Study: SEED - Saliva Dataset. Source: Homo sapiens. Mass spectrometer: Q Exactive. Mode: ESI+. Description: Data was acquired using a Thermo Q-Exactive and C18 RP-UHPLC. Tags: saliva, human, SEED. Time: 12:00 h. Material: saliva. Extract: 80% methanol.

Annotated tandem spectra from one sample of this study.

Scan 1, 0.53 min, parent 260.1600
OTHER PEAKS (below 25%): 84.0808 [C5H10N+] 101.0708 [C4H9N2O+] 127.0865 [C6H11N2O+] 129.0658 [C5H9N2O2+] 141.0655 [C6H9N2O2+] 155.0817 [C7H11N2O2+] 173.0923 196.1444 [C10H18N3O+ loss of CH2O2 + H2O] 225.1231 [C11H17N2O3+ loss of H2O + NH3] 260.1613 [C11H22N3O4+ precursor]
MAIN PEAKS (above 25% of base peak): 70.0654 [C4H8N+] 83.0605 [C4H7N2+] 84.0445 [C4H6NO+] 86.0965 [C5H12N+] 132.1019 [C6H14NO2+] 197.1284 [C10H17N2O2+ loss of CH5NO2] 242.1499 [C11H20N3O3+ loss of H2O] 243.1333 [C11H19N2O4+ loss of NH3]
Which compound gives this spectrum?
Likely formula C11H21N3O4 ([M+H]+, ion C11H22N3O4+). Class: Carboxylic acids and derivatives.
Possible structures for C11H21N3O4 [M+H]+ (probability): Gln-Ile, CCC(C)C(NC(=O)C(N)CCC(N)=O)C(=O)O: 10%; Gln-Leu, CC(C)CC(NC(=O)C(N)CCC(N)=O)C(=O)O: 6%; other: 84%

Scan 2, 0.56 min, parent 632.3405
OTHER PEAKS (below 25%): 84.0445 [C4H6NO+] 101.0709 [C4H9N2O+] 130.0499 [C5H8NO3+] 167.1179 [C9H15N2O+] 226.1186 [C10H16N3O3+] 240.0982 257.1253 [C10H17N4O4+] 266.1136 535.2877 [C25H39N6O7+ loss of C5H7NO] 632.3402 [C30H46N7O8+ precursor]
MAIN PEAKS (above 25% of base peak): 70.0654 [C4H8N+] 98.0600 [C5H8NO+] 126.0549 [C6H8NO2+] 147.0764 [C5H11N2O3+] 195.1127 [C10H15N2O2+] 244.1291 341.1820 [C15H25N4O5+] 438.2344 [C20H32N5O6+]
Identity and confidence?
Likely formula C30H45N7O8 ([M+H]+, ion C30H46N7O8+). Class: Polypeptides.
Possible structures for C30H45N7O8 [M+H]+ (probability): NC(=O)CCC(NC(=O)C1CCCN1C(=O)C1CCCN1C(=O)C1CCCN1C(=O)C1CCCN1C(=O)C1CCCN1)C(=O)O (in silico): 19%; other: 81%

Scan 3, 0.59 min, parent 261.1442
OTHER PEAKS (below 25%): 70.0654 [C4H8N+] 83.0605 [C4H7N2+] 87.0997 102.0549 [C4H8NO2+] 127.0865 129.0658 [C5H9N2O2+] 133.1055 141.0657 [C6H9N2O2+] 155.0818 198.1319 225.1234 [C11H17N2O3+ loss of 2 H2O] 242.1500 244.1371
MAIN PEAKS (above 25% of base peak): 84.0445 [C4H6NO+] 86.0965 [C5H12N+] 132.1019 [C6H14NO2+] 197.1284 [C10H17N2O2+ loss of CH2O2 + H2O] 243.1337 [C11H19N2O4+ loss of H2O]
Annotation?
Likely formula C11H20N2O5 ([M+H]+, ion C11H21N2O5+). Class: Carboxylic acids and derivatives.
Possible structures for C11H20N2O5 [M+H]+ (probability): glutamylisoleucine, CCC(C)C(NC(=O)C(N)CCC(=O)O)C(=O)O: 43%; Glu-Leu, CC(C)CC(NC(=O)C(N)CCC(=O)O)C(=O)O: 3%; gamma-Glu-Ile, CCC(C)C(NC(=O)CCC(N)C(=O)O)C(=O)O: 3%; other: 51%

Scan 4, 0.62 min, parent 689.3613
OTHER PEAKS (below 25%): 98.0601 [C5H8NO+] 147.0766 [C5H11N2O3+] 167.1180 [C9H15N2O+] 224.1396 [C11H18N3O2+] 446.2385 536.2888 689.3644 [C32H49N8O9+ precursor]
MAIN PEAKS (above 25% of base peak): 70.0654 [C4H8N+] 126.0550 [C6H8NO2+] 127.0865 [C6H11N2O+] 155.0815 [C7H11N2O2+] 195.1131 [C10H15N2O2+] 244.1291 252.1344 [C12H18N3O3+] 341.1821 349.1875 438.2343 [C20H32N5O6+] 535.2874
Annotation?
Likely formula C32H48N8O9 ([M+H]+, ion C32H49N8O9+).
Possible structures for C32H48N8O9 [M+H]+ (probability): NCC(=O)N1CCCC1C(=O)N1CCCC1C(=O)N1CCCC1C(=O)N1CCCC1C(=O)N1CCCC1C(=O)NC(CCC(N)=O)C(=O)O (in silico): 22%; other: 78%

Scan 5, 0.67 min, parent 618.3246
OTHER PEAKS (below 25%): 98.0600 [C5H8NO+] 167.1180 [C9H15N2O+] 224.1396 [C11H18N3O2+] 271.1471 446.2415 465.2534 618.3293 [C29H44N7O8+ precursor]
MAIN PEAKS (above 25% of base peak): 70.0654 [C4H8N+] 126.0550 [C6H8NO2+] 127.0866 [C6H11N2O+] 155.0815 [C7H11N2O2+] 173.0921 [C7H13N2O3+] 195.1128 [C10H15N2O2+] 252.1340 [C12H18N3O3+] 270.1445 [C12H20N3O4+] 349.1873 367.1981 [C17H27N4O5+] 464.2506 [C22H34N5O6+]
Which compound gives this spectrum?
Likely formula C29H43N7O8 ([M+H]+, ion C29H44N7O8+). Class: Polypeptides.
Possible structures for C29H43N7O8 [M+H]+ (probability): NCC(=O)N1CCCC1C(=O)N1CCCC1C(=O)N1CCCC1C(=O)N1CCCC1C(=O)N1CCCC1C(=O)NCC(=O)O (in silico): 17%; other: 83%

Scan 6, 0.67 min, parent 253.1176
OTHER PEAKS (below 25%): 70.0653 [C4H8N+] 84.0809 [C5H10N+] 87.0551 [C3H7N2O+] 121.0841 127.0869 131.0490 [C9H7O+] 148.1120 149.0593 [C9H9O2+ (piece *C(Cc1ccccc1)C(=O)O)] 162.0915 [C10H12NO+ loss of C2H5NO3] 167.0896 195.1126 [C10H15N2O2+ loss of C2H2O2] 207.1128 [C11H15N2O2+ loss of CH2O2] 235.1077 [C12H15N2O3+ loss of H2O] 253.1184 [C12H17N2O4+ precursor]
MAIN PEAKS (above 25% of base peak): 60.0448 [C2H6NO+] 120.0808 [C8H10N+ phenylalanine immonium] 166.0863 [C9H12NO2+ (piece *NC(Cc1ccccc1)C(=O)O)]
What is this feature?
Ser-phe, C12H16N2O4, [M+H]+, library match (level 2). SMILES NC(CO)C(=O)NC(Cc1ccccc1)C(=O)O

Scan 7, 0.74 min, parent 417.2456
OTHER PEAKS (below 25%): 60.0447 [C2H6NO+] 60.0561 84.0808 110.0713 112.0868 115.0864 [C5H11N2O+] 116.0706 [C5H10NO2+] 127.0861 [C6H11N2O+] 156.1133 [C7H14N3O+] 158.0921 [C6H12N3O2+] 197.1278 225.1232 271.1773 [C12H23N4O3+] 399.2363
MAIN PEAKS (above 25% of base peak): 70.0655 [C4H8N+] 86.0965 [C5H12N+] 175.1189 [C6H15N4O2+] 417.2457 [C17H33N6O6+ precursor]
Which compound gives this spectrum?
Likely formula C17H32N6O6 ([M+H]+, ion C17H33N6O6+). Class: Polypeptides.

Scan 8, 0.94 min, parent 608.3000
OTHER PEAKS (below 25%): 56.0235 75.0190 140.9926 [C4HN2O4+] 244.1288 [C10H18N3O4+] 339.1675
MAIN PEAKS (above 25% of base peak): 70.0654 [C4H8N+] 127.0867 [C6H11N2O+] 155.0817 [C7H11N2O2+] 173.0917 [C7H13N2O3+] 270.1442 [C12H20N3O4+]
Which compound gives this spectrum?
Likely formula C27H41N7O9 ([M+H]+, ion C27H42N7O9+). Class: Polypeptides.

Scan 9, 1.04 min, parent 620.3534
OTHER PEAKS (below 25%): 112.0870 [C5H10N3+] 116.0707 [C5H10NO2+] 126.0545 [C6H8NO2+] 152.0821 [C7H10N3O+] 178.0392 212.1392 [C10H18N3O2+] 252.1340 [C12H18N3O3+] 254.1608 270.1464 366.2118 465.2549 [C20H33N8O5+]
MAIN PEAKS (above 25% of base peak): 70.0654 [C4H8N+] 127.0865 [C6H11N2O+] 155.0813 [C7H11N2O2+] 213.1237 [C10H17N2O3+] 408.2348 [C18H30N7O4+] 620.3515 [C28H46N9O7+ precursor]
Annotation?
Likely formula C28H45N9O7 ([M+H]+, ion C28H46N9O7+). Class: Polypeptides.
Possible structures for C28H45N9O7 [M+H]+ (probability): NCC(=O)N1CCCC1C(=O)NC(CCCN=C(N)N)C(=O)N1CCCC1C(=O)N1CCCC1C(=O)N1CCCC1C(=O)O: 36%; other: 64%

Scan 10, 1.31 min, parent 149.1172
OTHER PEAKS (below 25%): 71.9295 88.9525 89.9399 97.0077 99.0033 105.0334 107.9504 132.0036
MAIN PEAKS (above 25% of base peak): 59.0496 [C3H7O+ loss of C4H10O2] 73.0650 [C4H9O+ loss of C3H8O2] 122.0191 125.9610 130.9664
Which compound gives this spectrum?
Likely formula C7H16O3 ([M+H]+, ion C7H17O3+).

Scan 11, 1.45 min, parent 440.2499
OTHER PEAKS (below 25%): 71.0688 72.0810 [C4H10N+] 91.0929 110.0713 [C5H8N3+] 181.1868 183.1490 [C10H19N2O+] 211.1454 [C11H19N2O2+] 252.1343 [C12H18N3O3+] 261.8375 286.1753 [C13H24N3O4+] 295.2777 337.2220 [C17H29N4O3+] 354.1739 365.2176 [C18H29N4O4+ loss of C2H5NO2]
MAIN PEAKS (above 25% of base peak): 70.0654 [C4H8N+] 127.0866 [C6H11N2O+] 155.0813 [C7H11N2O2+]
Annotation?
Likely formula C20H33N5O6 ([M+H]+, ion C20H34N5O6+). Class: Polypeptides.
Possible structures for C20H33N5O6 [M+H]+ (probability): CCC(C)C(NC(=O)C1CCCN1C(=O)C1CCCN1C(=O)CN)C(=O)NCC(=O)O (in silico): 8%; CC(C)CC(NC(=O)C1CCCN1C(=O)C1CCCN1C(=O)CN)C(=O)NCC(=O)O (in silico): 4%; other: 88%

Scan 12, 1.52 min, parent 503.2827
OTHER PEAKS (below 25%): 70.0655 [C4H8N+] 72.0811 [C4H10N+] 143.1180 [C7H15N2O+] 155.0813 [C7H11N2O2+] 171.1118 183.1125 [C9H15N2O2+] 213.1228 [C10H17N2O3+] 228.1335 [C10H18N3O3+] 308.1950 370.2453 503.2895
MAIN PEAKS (above 25% of base peak): 86.0965 [C5H12N+] 257.1615 [C11H21N4O3+] 285.1542
Which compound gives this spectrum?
Likely formula C21H38N6O8 ([M+H]+, ion C21H39N6O8+). Class: Polypeptides.

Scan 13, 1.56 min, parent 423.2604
OTHER PEAKS (below 25%): 86.0965 [C5H12N+] 98.0601 [C5H8NO+] 116.0709 [C5H10NO2+] 126.0552 [C6H8NO2+] 127.0865 [C6H11N2O+] 129.1026 155.0815 [C7H11N2O2+] 166.0861 195.1132 209.8897 211.1441 [C11H19N2O2+] 218.8875 225.0359 242.9151 310.1744 [C15H24N3O4+]
MAIN PEAKS (above 25% of base peak): 70.0654 [C4H8N+] 183.1489 [C10H19N2O+] 213.1231 [C10H17N2O3+]
Identity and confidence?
Likely formula C21H34N4O5 ([M+H]+, ion C21H35N4O5+). Class: Polypeptides.
Possible structures for C21H34N4O5 [M+H]+ (probability): CC(C)CC(N)C(=O)N1CCCC1C(=O)N1CCCC1C(=O)N1CCCC1C(=O)O (in silico): 12%; CCC(C)C(N)C(=O)N1CCCC1C(=O)N1CCCC1C(=O)N1CCCC1C(=O)O (in silico): 9%; other: 79%

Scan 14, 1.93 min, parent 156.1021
OTHER PEAKS (below 25%): 53.9396 55.0548 67.0546 [C5H7+ loss of C3H7NO2] 72.9374 90.9478 93.0699 [C7H9+ loss of CH5NO2] 111.0805 [C7H11O+ loss of CH3NO] 113.9637 114.9665 115.9641 126.9554 131.9743 140.0789 144.9659 151.9606 156.1020 [C8H14NO2+ precursor]
MAIN PEAKS (above 25% of base peak): 95.0856 [C7H11+ loss of CH3NO2] 139.0754 [C8H11O2+ loss of NH3]
Identity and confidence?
Composition C8H14NO2+; not identified further.

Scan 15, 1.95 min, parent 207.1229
OTHER PEAKS (below 25%): 84.9598 101.0597 [C5H9O2+] 102.9702 143.9969 149.0600 184.9694
MAIN PEAKS (above 25% of base peak): 87.0442 [C4H7O2+]
What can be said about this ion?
Likely formula C9H18O5 ([M+H]+, ion C9H19O5+).

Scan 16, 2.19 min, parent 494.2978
OTHER PEAKS (below 25%): 84.0445 84.0810 [C5H10N+] 86.0965 [C5H12N+] 98.0602 [C5H8NO+] 126.0552 [C6H8NO2+] 127.0867 [C6H11N2O+] 129.1021 [C6H13N2O+] 155.0817 167.1179 [C9H15N2O+] 195.1119 [C10H15N2O2+] 211.1443 [C11H19N2O2+] 308.1972 [C16H26N3O3+] 381.2132 [C18H29N4O5+] 494.2993 [C24H40N5O6+ precursor]
MAIN PEAKS (above 25% of base peak): 70.0655 [C4H8N+] 183.1494 [C10H19N2O+] 187.1079 [C8H15N2O3+] 284.1600 [C13H22N3O4+]
What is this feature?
Likely formula C24H39N5O6 ([M+H]+, ion C24H40N5O6+).

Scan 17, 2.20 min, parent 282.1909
OTHER PEAKS (below 25%): 59.0497 70.0655 71.9980 72.0810 86.0965 87.0441 97.0649 115.0754 [C6H11O2+] 120.0811 124.0870 129.1025 159.1011 177.1121 [C8H17O4+] 206.0403 282.1902 [C12H28NO6+ precursor]
MAIN PEAKS (above 25% of base peak): 89.0597 [C4H9O2+] 101.0598 [C5H9O2+] 133.0861 [C6H13O3+]
What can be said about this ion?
Composition C12H28NO6+; not identified further.

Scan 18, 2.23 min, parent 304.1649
OTHER PEAKS (below 25%): 55.0547 [C4H7+] 70.0656 [C4H8N+] 110.0714 [C5H8N3+] 116.0708 [C5H10NO2+] 130.0652 [C9H8N+] 146.0598 [C9H8NO+] 160.0953 170.0600 [C11H8NO+] 259.1435 288.1413 304.1679 [C16H22N3O3+ precursor]
MAIN PEAKS (above 25% of base peak): 72.0811 [C4H10N+] 132.0808 [C9H10N+] 144.0809 [C10H10N+] 159.0918 [C10H11N2+] 188.0707 [C11H10NO2+] 205.0974 [C11H13N2O2+ loss of C5H9NO] 287.1388 [C16H19N2O3+ loss of NH3]
Annotation?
Tentative: Val-trp (C16H21N3O3, [M+H]+), CC(C)C(N)C(=O)NC(Cc1c[nH]c2ccccc12)C(=O)O, or a close isomer. (Carboxylic acids and derivatives)

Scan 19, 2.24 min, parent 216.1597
OTHER PEAKS (below 25%): 57.0339 70.0655 [C4H8N+] 81.0700 [C6H9+] 84.0446 85.0650 95.0856 107.0855 121.1012 [C9H13+ loss of C2H9NO3] 125.0960 135.1168 [C10H15+ loss of CH7NO3] 152.1433 [C10H18N+ loss of CH2O2 + H2O] 153.1276 162.1280 [C11H16N+ loss of 3 H2O] 163.1118 199.1519
MAIN PEAKS (above 25% of base peak): 180.1382 [C11H18NO+ loss of 2 H2O] 198.1489 [C11H20NO2+ loss of H2O] 216.1595 [C11H22NO3+ precursor]
What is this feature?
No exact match. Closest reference: swainsonine, OC1CN2CCCC(O)C2C1O ([M+H]+ 174.1125), shifted by +42.0470 (+C3H6). Likely C11H21NO3, observed as [M+H]+. Treat the relationship as a lead only.

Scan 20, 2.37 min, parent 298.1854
OTHER PEAKS (below 25%): 59.0496 [C3H7O+] 70.0655 84.0809 86.0964 89.0596 [C4H9O2+] 103.0754 [C5H11O2+] 104.0527 110.0713 117.0545 [C5H9O3+] 120.0808 133.0862 [C6H13O3+] 281.1595
MAIN PEAKS (above 25% of base peak): 87.0441 [C4H7O2+] 103.0389 [C4H7O3+]
Which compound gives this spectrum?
Tentative composition C12H28NO7+.

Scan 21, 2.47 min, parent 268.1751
OTHER PEAKS (below 25%): 59.0496 [C3H7O+] 89.0598 [C4H9O2+] 101.0598 [C5H9O2+] 103.0753 [C5H11O2+] 133.0860 251.1491
MAIN PEAKS (above 25% of base peak): 87.0442 [C4H7O2+]
Which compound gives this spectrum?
Tentative composition C11H26NO6+.

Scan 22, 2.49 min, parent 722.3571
MAIN PEAKS (above 25% of base peak): 60.0448 [C2H6NO+] 74.0603 [C3H8NO+] 114.0551 [C5H8NO2+] 125.0709 [C6H9N2O+] 143.0817 [C6H11N2O2+] 171.0765 [C7H11N2O3+] 183.0762 [C8H11N2O3+] 185.0923 [C8H13N2O3+] 201.0869 [C8H13N2O4+] 240.0978 266.1135 284.1235 [C12H18N3O5+] 302.1343 353.1459 371.1562 454.1939 472.2039 573.2510
What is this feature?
Likely formula C29H51N7O14 ([M+H]+, ion C29H52N7O14+).

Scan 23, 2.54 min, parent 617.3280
OTHER PEAKS (below 25%): 84.0446 [C4H6NO+] 86.0965 [C5H12N+] 98.0601 126.0550 [C6H8NO2+] 136.0759 [C8H10NO+] 183.1498 [C10H19N2O+] 195.1135 [C10H15N2O2+] 198.1238 [C9H16N3O2+] 213.1240 [C10H17N2O3+] 227.1021 [C10H15N2O4+] 244.1301 [C10H18N3O4+] 310.1759 [C15H24N3O4+] 324.1528 407.2298 [C20H31N4O5+]
MAIN PEAKS (above 25% of base peak): 70.0655 [C4H8N+] 115.0867 [C5H11N2O+] 226.1190 [C10H16N3O3+] 341.1818 [C15H25N4O5+]
Which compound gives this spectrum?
Likely formula C30H44N6O8 ([M+H]+, ion C30H45N6O8+).

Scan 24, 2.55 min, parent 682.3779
OTHER PEAKS (below 25%): 72.0810 [C4H10N+] 84.0446 [C4H6NO+] 86.0966 [C5H12N+] 101.0711 [C4H9N2O+] 132.1019 [C6H14NO2+] 169.1340 [C9H17N2O+] 197.1284 [C10H17N2O2+] 199.1074 [C9H15N2O3+] 244.1287 [C10H18N3O4+] 326.1697 339.2029 343.1950 454.2309 [C20H32N5O7+] 682.3767 [C31H52N7O10+ precursor]
MAIN PEAKS (above 25% of base peak): 70.0654 [C4H8N+] 227.1025 [C10H15N2O4+] 229.1547 [C11H21N2O3+] 355.1621 [C15H23N4O6+]
Annotation?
Likely formula C31H51N7O10 ([M+H]+, ion C31H52N7O10+). Class: Carboxylic acids and derivatives.

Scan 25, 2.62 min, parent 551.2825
OTHER PEAKS (below 25%): 86.0964 [C5H12N+] 183.0760 [C8H11N2O3+] 183.1494 [C10H19N2O+] 211.1445 238.1192 [C11H16N3O3+] 286.1758 335.1712 363.1672 [C17H23N4O5+] 383.2287 [C18H31N4O5+] 448.2568 [C22H34N5O5+]
MAIN PEAKS (above 25% of base peak): 70.0655 [C4H8N+] 266.1136 [C12H16N3O4+]
Which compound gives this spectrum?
Likely formula C25H38N6O8 ([M+H]+, ion C25H39N6O8+).

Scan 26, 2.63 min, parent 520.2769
OTHER PEAKS (below 25%): 72.0812 [C4H10N+] 84.0808 86.0966 [C5H12N+] 129.1024 [C6H13N2O+] 143.1182 [C7H15N2O+] 157.1336 171.1131 [C8H15N2O2+] 245.1276 318.1818 350.1713 [C17H24N3O5+]
MAIN PEAKS (above 25% of base peak): 70.0655 [C4H8N+] 120.0810 [C8H10N+] 203.1028 [C8H15N2O4+]
Annotation?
Likely formula C25H37N5O7 ([M+H]+, ion C25H38N5O7+). Class: Polypeptides.
Possible structures for C25H37N5O7 [M+H]+ (probability): CC(N)C(=O)NC(C(=O)NC(Cc1ccccc1)C(=O)N1CCCC1C(=O)NC(CO)C(=O)O)C(C)C (in silico): 14%; other: 86%

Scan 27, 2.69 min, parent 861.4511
OTHER PEAKS (below 25%): 54.0034 90.9349 99.0640 167.1178 [C9H15N2O+] 292.1664 377.1896 432.2645 460.3087 570.2956 615.0000 667.3447
MAIN PEAKS (above 25% of base peak): 70.0655 [C4H8N+] 98.0601 [C5H8NO+] 126.0550 [C6H8NO2+] 195.1129 [C10H15N2O2+] 279.1333 [C14H19N2O4+] 376.1872 473.2393
Which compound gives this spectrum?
Likely formula C44H60N8O10 ([M+H]+, ion C44H61N8O10+).
Possible structures for C44H60N8O10 [M+H]+ (probability): O=C(O)C(Cc1ccc(O)cc1)NC(=O)C1CCCN1C(=O)C1CCCN1C(=O)C1CCCN1C(=O)C1CCCN1C(=O)C1CCCN1C(=O)C1CCCN1C(=O)C1CCCN1 (in silico): 22%; other: 78%

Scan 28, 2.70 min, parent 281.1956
OTHER PEAKS (below 25%): 57.0340 86.0965 87.0443 [C4H7O2+] 101.0597 107.0704 117.0910 [C6H13O2+] 120.0809 121.0842 147.1016 [C7H15O3+] 161.1173 [C8H17O3+] 205.1445 [C10H21O4+ loss of C3H8O2] 217.0747 235.0857
MAIN PEAKS (above 25% of base peak): 59.0496 [C3H7O+] 89.0598 [C4H9O2+] 103.0754 [C5H11O2+]
Identity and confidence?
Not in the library, but it fragments like 2,5,8,11,14-Pentaoxahexadecan-16-ol (COCCOCCOCCOCCOCCO) offset by +28.0313 = +C2H4. Formula C13H28O6, [M+H]+. The link is tentative.

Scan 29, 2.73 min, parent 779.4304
OTHER PEAKS (below 25%): 84.0444 [C4H6NO+] 84.0810 [C5H10N+] 86.0967 [C5H12N+] 132.1018 [C6H14NO2+] 169.1339 [C9H17N2O+] 197.1285 [C10H17N2O2+] 208.1079 [C10H14N3O2+] 209.0914 229.1558 [C11H21N2O3+] 244.1292 339.2037 583.3069 779.4401
MAIN PEAKS (above 25% of base peak): 70.0655 [C4H8N+] 101.0711 [C4H9N2O+] 199.1079 [C9H15N2O3+] 227.1028 355.1613
What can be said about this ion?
Likely formula C36H58N8O11 ([M+H]+, ion C36H59N8O11+).
